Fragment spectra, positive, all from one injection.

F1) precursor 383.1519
strong (>30%): 192.1386 [C12H18NO+] 337.1101 [C20H18ClN2O+ (C2H6O lost)] 383.1520 [C22H24ClN2O2+ (precursor)]
medium (5-30%): 85.0649 [C5H9O+] 119.0494 [C8H7O+] 149.0963 [C10H13O+] 154.1230 [C9H16NO+] 259.1356 [C19H17N+•] 267.0807 [C17H14ClN+•] 281.0958 [C18H16ClN+•] 282.1038 [C18H17ClN+] 294.1042 [C19H17ClN+ (C3H7NO2 lost)] 320.2221 338.1137 339.1072 365.3160
weak (<5%): 72.0810 [C4H10N+] 193.1420
Assignment: C22H24ClN2O2+; most likely C22H23ClN2O2 as [M+H]+. No structure assigned. Estimated probability 0.92. Observed at 239 s.

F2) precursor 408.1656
strong (>30%): 286.0265 313.1071 [C18H17O5+ (C2H9NO3 lost)] 355.1176 [C20H19O6+ (2 H2O + NH3 lost)]
medium (5-30%): 166.1228 [C10H16NO+] 167.0704 [C9H11O3+] 258.0319 281.0806 [C17H13O4+] 287.0304 288.0233 304.0372 306.0342 314.1102 332.0677 356.1206 362.0426 373.1282 [C20H21O7+ (H2O + NH3 lost)]
weak (<5%): 271.0967 [C16H15O4+] 305.0414
Assignment: C20H26NO8+; most likely C20H22O8 as [M+NH4]+. No structure assigned. Estimated probability 0.96. Observed at 197 s.
Structure candidates for C20H22O8 [M+NH4]+, most likely first: COc1cc(CCC(=O)O)cc(-c2cc(CCC(=O)O)cc(OC)c2O)c1O (34%) | COc1ccc(-c2c(C(=O)O)cc(OC)c(OC)c2OC)c(CCC(=O)O)c1 (5%) | not listed (61%)

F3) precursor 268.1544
strong (>30%): 180.1385 [C11H18NO+ (C3H4O3 lost)] 222.1488 [C13H20NO2+ (CH2O2 lost)]
medium (5-30%): 154.1228 [C9H16NO+] 166.1228 [C10H16NO+] 181.1419 223.1524 250.1437 [C14H20NO3+ (H2O lost)] 268.1541 [C14H22NO4+ (precursor)]
weak (<5%): 93.0699 97.0284 99.0441 119.0859 123.0807 137.0963 183.1020 233.1542 251.1469 252.1596
Assignment: C14H22NO4+; most likely C14H21NO4 as [M+H]+. No structure assigned. Estimated probability 0.94. Observed at 200 s.

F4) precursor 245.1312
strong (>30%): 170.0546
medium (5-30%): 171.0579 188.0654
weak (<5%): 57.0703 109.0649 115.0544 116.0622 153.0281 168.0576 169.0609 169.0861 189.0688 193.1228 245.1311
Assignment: Unassigned. Observed at 182 s.

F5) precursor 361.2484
strong (>30%): 157.0860 [C8H13O3+] 166.1228 [C10H16NO+] 208.1334 [C12H18NO2+]
medium (5-30%): 90.9767 97.0649 [C6H9O+] 109.1014 [C8H13+] 111.0805 [C7H11O+] 121.1014 [C9H13+] 123.0806 [C8H11O+] 139.0757 [C8H11O2+] 154.1227 [C9H16NO+] 155.1069 [C9H15O2+] 158.9642 167.1261 209.1367 249.1846 [C16H25O2+] 343.2382 [C21H31N2O2+ (H2O lost)] 361.2486 [C21H33N2O3+ (precursor)]
Assignment: C21H33N2O3+; most likely C21H32N2O3 as [M+H]+. No structure assigned. Estimated probability 0.91. Observed at 225 s.

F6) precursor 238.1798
strong (>30%): 59.0496 [C3H7O+] 105.0336 [C7H5O+] 154.1227 [C9H16NO+ (C5H8O lost)] 163.0753 238.1801 [C14H24NO2+ (precursor)]
medium (5-30%): 85.0648 [C5H9O+] 95.0855 [C7H11+] 109.1013 [C8H13+] 123.0806 [C8H11O+] 164.0787 166.1226 [C10H16NO+ (C4H8O lost)] 192.1022 220.1696 [C14H22NO+ (H2O lost)]
weak (<5%): 81.0700 [C6H9+] 89.0598 163.1118 [C11H15O+ (C3H9NO lost)] 178.1228 [C11H16NO+ (C3H8O lost)] 221.1534 [C14H21O2+ (NH3 lost)]
Assignment: The ion is C14H24NO2+. Estimated probability 0.94. Observed at 252 s.

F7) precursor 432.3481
strong (>30%): 112.0758 [C6H10NO+] 414.3364 [C27H44NO2+ (H2O lost)]
medium (5-30%): 81.0700 [C6H9+] 83.0856 [C6H11+] 93.0699 [C7H9+] 95.0855 [C7H11+] 99.0443 [C5H7O2+] 107.0857 [C8H11+] 111.0805 [C7H11O+] 123.0806 [C8H11O+] 149.0965 [C10H13O+] 157.0861 [C8H13O3+] 159.1166 [C12H15+] 180.1019 [C10H14NO2+] 213.1126 231.1232 415.3417 432.3467 [C27H46NO3+ (precursor)]
Assignment: C27H46NO3+; most likely C27H45NO3 as [M+H]+. No structure assigned. Estimated probability 0.87. Observed at 218 s.
Structure candidates for C27H45NO3 [M+H]+, most likely first: CC1CNC2C(C)C3C(CC4C5CCC6CC(O)CCC6(C)C5CCC43C)OC2(O)C1 (7%) | Peimine, CC1CCC2N(C1)CC1C3CC4C(CC(O)C5CC(O)CCC54C)C3CCC1C2(C)O (5%) | not listed (88%)

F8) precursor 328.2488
strong (>30%): 154.1228 [C9H16NO+] 310.2378 [C18H32NO3+ (H2O lost)]
medium (5-30%): 85.0649 [C5H9O+] 93.0699 [C7H9+] 95.0854 [C7H11+] 119.0858 [C9H11+] 123.0803 [C8H11O+] 125.0964 [C8H13O+] 127.1122 [C8H15O+] 139.1120 [C9H15O+] 153.0913 [C9H13O2+] 155.1069 [C9H15O2+] 166.1228 [C10H16NO+] 172.1333 [C9H18NO2+] 189.1279 275.2005 [C18H27O2+ (2 H2O + NH3 lost)] 293.2119 [C18H29O3+ (H2O + NH3 lost)] 311.2411
Assignment: C18H34NO4+; most likely C18H33NO4 as [M+H]+. No structure assigned. Estimated probability 0.78. Observed at 207 s.

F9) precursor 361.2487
strong (>30%): 166.1228 [C10H16NO+] 208.1335 [C12H18NO2+]
medium (5-30%): 138.1281 [C9H16N+] 154.1228 [C9H16NO+] 167.1262 209.1369 343.2381 [C21H31N2O2+ (H2O lost)] 361.2487 [C21H33N2O3+ (precursor)]
weak (<5%): 90.9767 95.0855 109.1013 125.0964 137.0964 155.1264 180.1387 190.1230 291.1949 344.2410
Assignment: Tentative composition C21H33N2O3+. Estimated probability 0.81. Observed at 245 s.

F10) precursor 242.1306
strong (>30%): 168.0575 [C9H11ClN+ (C4H10O lost)] 186.0683 [C9H13ClNO+ (C4H8 lost)]
medium (5-30%): 57.0703 [C4H9+] 169.0609 170.0545 188.0653 242.1305 [C13H21ClNO+ (precursor)]
weak (<5%): 115.0543 151.0310 187.0717
Assignment: threo-Dihydrobupropion, CC(NC(C)(C)C)C(O)c1cccc(Cl)c1; C13H20ClNO, [M+H]+. No standard was run. Likely class: Benzene and substituted derivatives. Estimated probability 0.96. Observed at 179 s.
Structure candidates for C13H20ClNO [M+H]+, most likely first: threo-Dihydrobupropion, CC(NC(C)(C)C)C(O)c1cccc(Cl)c1 (96%) | not listed (4%)

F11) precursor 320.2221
strong (>30%): 149.0962 [C10H13O+]
medium (5-30%): 122.0602 [C7H8NO+] 131.0857 [C10H11+] 138.0916 [C8H12NO+] 150.0551 [C8H8NO2+] 150.0996 154.1227 [C9H16NO+] 166.1227 [C10H16NO+] 192.1385 [C12H18NO+] 272.1279 289.1544 302.2114 [C19H28NO2+ (H2O lost)] 303.2158 320.2216 [C19H30NO3+ (precursor)]
weak (<5%): 97.0649 [C6H9O+] 140.1074 [C8H14NO+] 164.0705 [C9H10NO2+] 244.1699 [C16H22NO+ (C3H8O2 lost)]
Assignment: The ion is C19H30NO3+. Estimated probability 0.99. Observed at 215 s.

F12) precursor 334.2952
strong (>30%): 242.2478 [C15H32NO+ (C3H8O3 lost)] 334.2958 [C18H40NO4+ (precursor)]
medium (5-30%): 58.0657 [C3H8N+] 80.0496 [C5H6N+] 88.0759 [C4H10NO+] 95.0857 [C7H11+] 97.0648 [C6H9O+] 154.1228 [C9H16NO+] 166.1229 [C10H16NO+] 180.1389 [C11H18NO+] 286.2744 [C17H36NO2+ (CH4O2 lost)]
weak (<5%): 69.0703 [C5H9+] 83.0858 [C6H11+] 93.0701 [C7H9+] 165.0914 166.1080 [C6H16NO4+] 243.2513 287.2782
Assignment: Tentative composition C18H40NO4+. Estimated probability 0.81. Observed at 257 s.

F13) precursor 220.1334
strong (>30%): 69.0702 [C5H9+] 202.1232 [C13H16NO+ (H2O lost)]
medium (5-30%): 69.0339 [C4H5O+] 70.0737 90.9767 132.0813 [C9H10N+ (C4H8O2 lost)] 161.0964 [C11H13O+ (C2H5NO lost)] 203.1265 220.1334 [C13H18NO2+ (precursor)]
weak (<5%): 81.0701 91.0542 93.0700 105.0702 109.1015 113.0600 [C6H9O2+] 123.0810 [C8H11O+ (C5H7NO lost)] 159.1171 162.0915
Assignment: C13H18NO2+; most likely C13H17NO2 as [M+H]+. No structure assigned. Estimated probability 0.88. Observed at 210 s.

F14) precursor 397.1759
strong (>30%): 190.0865 [C11H12NO2+] 351.1703 [C21H23N2O3+ (CH2O2 lost)] 397.1757 [C22H25N2O5+ (precursor)]
medium (5-30%): 117.0700 [C9H9+] 118.0652 [C8H8N+] 164.0706 [C9H10NO2+] 191.0900 352.1736
weak (<5%): 91.0541 [C7H7+] 131.0732 144.0810 [C10H10N+] 146.0966 [C10H12N+] 162.0914 [C10H12NO+] 235.1077 [C12H15N2O3+] 308.0837 353.1764
Assignment: Tentative: Benazeprilat (C22H24N2O5, [M+H]+), O=C(O)CN1C(=O)C(NC(CCc2ccccc2)C(=O)O)CCc2ccccc21, or a close isomer. Observed at 178 s.

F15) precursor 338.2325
strong (>30%): 154.1227 [C9H16NO+] 166.1228 [C10H16NO+]
medium (5-30%): 101.0598 [C5H9O2+] 149.0963 [C10H13O+] 167.1259 320.2218 [C19H30NO3+ (H2O lost)] 321.2254 338.2332 [C19H32NO4+ (precursor)]
weak (<5%): 91.8870 91.8902 93.0699 95.0854 113.0599 123.0808 138.1280 155.1261 181.0629 222.1490
Assignment: C19H32NO4+; most likely C19H31NO4 as [M+H]+. No structure assigned. Estimated probability 0.86. Observed at 249 s.

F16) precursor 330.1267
strong (>30%): 149.0710 [C8H9N2O+] 168.1020 [C9H14NO2+] 182.0638 [C9H12NOS+] 330.1272 [C17H20N3O2S+ (precursor)]
medium (5-30%): 81.0700 93.0699 107.0854 120.0809 [C8H10N+] 127.0757 149.0600 150.0915 [C9H12NO+] 151.0992 [C9H13NO+•] 155.1069 166.1229 167.1070 183.0669 277.1433 297.1469 [C17H19N3O2+•]
Assignment: Level 3: C17H19N3O2S | [M+H]+ | Ufiprazole or isomer | COc1ccc2nc(SCc3ncc(C)c(OC)c3C)[nH]c2c1. Observed at 187 s.

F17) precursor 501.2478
strong (>30%): 95.0492 [C6H7O+]
medium (5-30%): 67.0546 [C5H7+] 71.0131 [C3H3O2+] 95.0129 [C5H3O2+] 96.0526 121.0651 [C8H9O+] 133.1018 [C10H13+] 145.1017 [C11H13+] 169.1017 [C13H13+] 183.1174 [C14H15+] 293.1548 [C20H21O2+] 307.2051 [C22H27O+] 353.2129 [C23H29O3+] 363.1966 [C24H27O3+]
weak (<5%): 121.1016 [C9H13+] 137.0602 [C8H9O2+] 209.1330 [C16H17+] 227.1070 [C15H15O2+]
Assignment: The ion is C28H37O8+. Estimated probability 0.93. Observed at 235 s.

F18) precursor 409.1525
strong (>30%): 206.0369 [C11H9ClNO+] 238.0629 [C12H13ClNO2+] 294.0891 [C15H17ClNO3+]
medium (5-30%): 165.0103 [C9H6ClO+] 170.0600 [C11H8NO+] 178.0419 [C10H9ClN+] 202.0867 [C12H12NO2+] 208.0338 208.0606 [C10H10NO4+] 213.0784 [C10H14ClN2O+] 220.0522 [C12H11ClNO+] 239.0666 240.0596 248.0468 [C13H11ClNO2+] 295.0925 296.0859 339.2320 357.2426
Assignment: amlodipine, CCOC(=O)C1=C(COCCN)NC(C)=C(C(=O)OC)C1c1ccccc1Cl; C20H25ClN2O5, [M+H]+. No standard was run. Estimated probability 0.99. Observed at 223 s.
Structure candidates for C20H25ClN2O5 [M+H]+, most likely first: amlodipine, CCOC(=O)C1=C(COCCN)NC(C)=C(C(=O)OC)C1c1ccccc1Cl (99%) | not listed (1%)

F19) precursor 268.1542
strong (>30%): 154.1228 [C9H16NO+] 166.1228 [C10H16NO+] 250.1438 [C14H20NO3+ (H2O lost)]
medium (5-30%): 97.0285 [C5H5O2+] 167.1261 232.1332 [C14H18NO2+ (2 H2O lost)] 251.1473 268.1538 [C14H22NO4+ (precursor)]
weak (<5%): 95.0855 99.0441 117.0549 123.0809 137.0967 138.1281 [C9H16N+] 155.1263 180.1388 204.1387 208.1330
Assignment: The ion is C14H22NO4+. Estimated probability 0.99. Observed at 175 s.

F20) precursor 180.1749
strong (>30%): 163.1481 [C12H19+ (NH3 lost)]
medium (5-30%): 107.0856 [C8H11+ (C4H11N lost)] 123.0442 164.1516 180.1749 [C12H22N+ (precursor)]
weak (<5%): 95.0492 99.0441 111.9685 121.1014 123.0806
Assignment: The ion is C12H22N+. Likely class: Organonitrogen compounds. Estimated probability 1.00. Observed at 182 s.

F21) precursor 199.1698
strong (>30%): 74.0967 81.0700 [C6H9+] 83.0856 [C6H11+] 93.0699 [C7H9+] 95.0856 [C7H11+] 106.9921 107.0857 [C8H11+ (C4H12O2 lost)] 109.1013 [C8H13+ (C4H10O2 lost)] 121.1013 [C9H13+ (C3H10O2 lost)] 123.1170 [C9H15+ (C3H8O2 lost)] 125.0028 128.9510 131.9746 158.0029 159.9692 163.1481 [C12H19+ (2 H2O lost)]
medium (5-30%): 67.0545 [C5H7+] 158.1538
Assignment: C12H23O2+; most likely C12H22O2 as [M+H]+. No structure assigned. Estimated probability 0.93. Observed at 256 s.

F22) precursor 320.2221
strong (>30%): 85.0649 [C5H9O+] 149.0962 [C10H13O+] 154.1227 [C9H16NO+] 192.1386 [C12H18NO+]
medium (5-30%): 107.0856 [C8H11+] 115.0755 [C6H11O2+] 121.1013 [C9H13+] 131.0858 [C10H11+] 150.0995 155.1261 166.1227 [C10H16NO+] 167.1069 [C10H15O2+] 193.1423 244.1697 [C16H22NO+ (C3H8O2 lost)] 277.1545 302.2111 [C19H28NO2+ (H2O lost)] 304.1907 [C18H26NO3+ (CH4 lost)] 320.2220 [C19H30NO3+ (precursor)]
Assignment: The ion is C19H30NO3+. Estimated probability 0.99. Observed at 237 s.

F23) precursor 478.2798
strong (>30%): 81.0337 [C5H5O+] 123.0442 [C7H7O2+] 157.1013 [C12H13+] 171.1169 [C13H15+] 187.1485 [C14H19+] 257.1537 [C17H21O2+] 273.1849 [C18H25O2+] 303.1591 [C18H23O4+] 355.2267 [C23H31O3+] 425.2321 [C26H33O5+ (2 H2O + NH3 lost)]
medium (5-30%): 197.1329 [C15H17+] 203.1072 [C13H15O2+] 243.1379 [C16H19O2+] 285.1486 [C18H21O3+] 337.2162 [C23H29O2+] 343.1903 [C21H27O4+] 356.2301 367.1904 [C23H27O4+]
Assignment: C26H40NO7+; most likely C26H36O7 as [M+NH4]+. No structure assigned. Estimated probability 0.94. Observed at 243 s.

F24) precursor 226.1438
strong (>30%): 166.1227 [C10H16NO+ (C2H4O2 lost)]
medium (5-30%): 90.9766 167.1260 194.1180 [C11H16NO2+ (CH4O lost)] 226.1437 [C12H20NO3+ (precursor)]
weak (<5%): 95.0855 109.0649 109.1013 121.1013 123.0805 138.1280 147.1169 149.0962 149.1325 151.1118 169.0860 193.1226 195.1213
Assignment: C12H20NO3+; most likely C12H19NO3 as [M+H]+. No structure assigned. Estimated probability 0.98. Observed at 222 s.
Structure candidates for C12H19NO3 [M+H]+, most likely first: methyl 2-(3-oxo-2-azaspiro[4.5]decan-2-yl)acetate, COC(=O)CN1CC2(CCCCC2)CC1=O (in silico) (20%) | not listed (80%)

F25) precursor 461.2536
strong (>30%): 81.0336 [C5H5O+] 123.0442 [C7H7O2+] 145.1014 [C11H13+] 157.1012 [C12H13+] 171.1170 [C13H15+] 187.1485 [C14H19+] 197.1330 [C15H17+] 243.1379 [C16H19O2+] 257.1535 [C17H21O2+] 273.1849 [C18H25O2+] 303.1591 [C18H23O4+] 355.2269 [C23H31O3+]
medium (5-30%): 119.0857 [C9H11+] 135.0807 [C9H11O+] 203.1072 [C13H15O2+] 223.1481 [C17H19+] 225.1274 [C16H17O+] 239.1430 [C17H19O+]
Assignment: C26H37O7+; most likely C26H36O7 as [M+H]+. No structure assigned. Estimated probability 0.93. Observed at 242 s.

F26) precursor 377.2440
strong (>30%): 377.2436 [C21H33N2O4+ (precursor)]
medium (5-30%): 69.0450 [C3H5N2+] 95.0855 [C7H11+] 207.1496 [C12H19N2O+] 208.1335 [C12H18NO2+] 223.1441 [C12H19N2O2+] 225.1598 [C12H21N2O2+]
weak (<5%): 59.0496 [C3H7O+] 67.0545 [C5H7+] 93.0700 [C7H9+] 97.0648 [C6H9O+] 99.0442 [C5H7O2+] 119.0858 [C9H11+] 137.0961 [C9H13O+] 166.1229 [C10H16NO+] 180.1384 [C11H18NO+] 226.1440 [C12H20NO3+] 361.2480
Assignment: The ion is C21H33N2O4+. Estimated probability 0.94. Observed at 202 s.

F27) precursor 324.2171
strong (>30%): 135.0807 [C9H11O+] 154.1227 [C9H16NO+] 166.1228 [C10H16NO+] 260.2009 [C17H26NO+ (CH2O2 + H2O lost)] 288.1957 [C18H26NO2+ (2 H2O lost)] 306.2063 [C18H28NO3+ (H2O lost)]
medium (5-30%): 149.0598 [C9H9O2+] 167.1259 194.1179 [C11H16NO2+] 261.2043 289.1989 307.2098 324.2168 [C18H30NO4+ (precursor)]
weak (<5%): 107.0857 [C8H11+] 143.0704 152.1071 153.0914 155.1260
Assignment: C18H30NO4+; most likely C18H29NO4 as [M+H]+. No structure assigned. Estimated probability 0.99. Observed at 244 s.

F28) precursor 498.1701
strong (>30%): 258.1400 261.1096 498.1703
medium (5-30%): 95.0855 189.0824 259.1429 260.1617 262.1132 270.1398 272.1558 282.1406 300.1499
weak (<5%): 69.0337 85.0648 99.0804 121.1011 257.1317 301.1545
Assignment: Unknown. Observed at 234 s.

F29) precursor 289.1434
strong (>30%): 90.9766 137.0600 [C8H9O2+] 175.0756 [C11H11O2+]
medium (5-30%): 81.0700 [C6H9+] 83.0857 [C6H11+] 95.0855 [C7H11+] 97.0649 [C6H9O+] 97.1012 [C7H13+] 109.1014 [C8H13+] 111.0806 [C7H11O+] 149.1328 [C11H17+] 166.1227 169.0862 [C9H13O3+] 176.0790 192.1387 227.1065 [C15H15O2+ (C2H6O2 lost)] 271.1331 [C17H19O3+ (H2O lost)] 289.1426 [C17H21O4+ (precursor)]
Assignment: The ion is C17H21O4+. Estimated probability 0.99. Observed at 238 s.

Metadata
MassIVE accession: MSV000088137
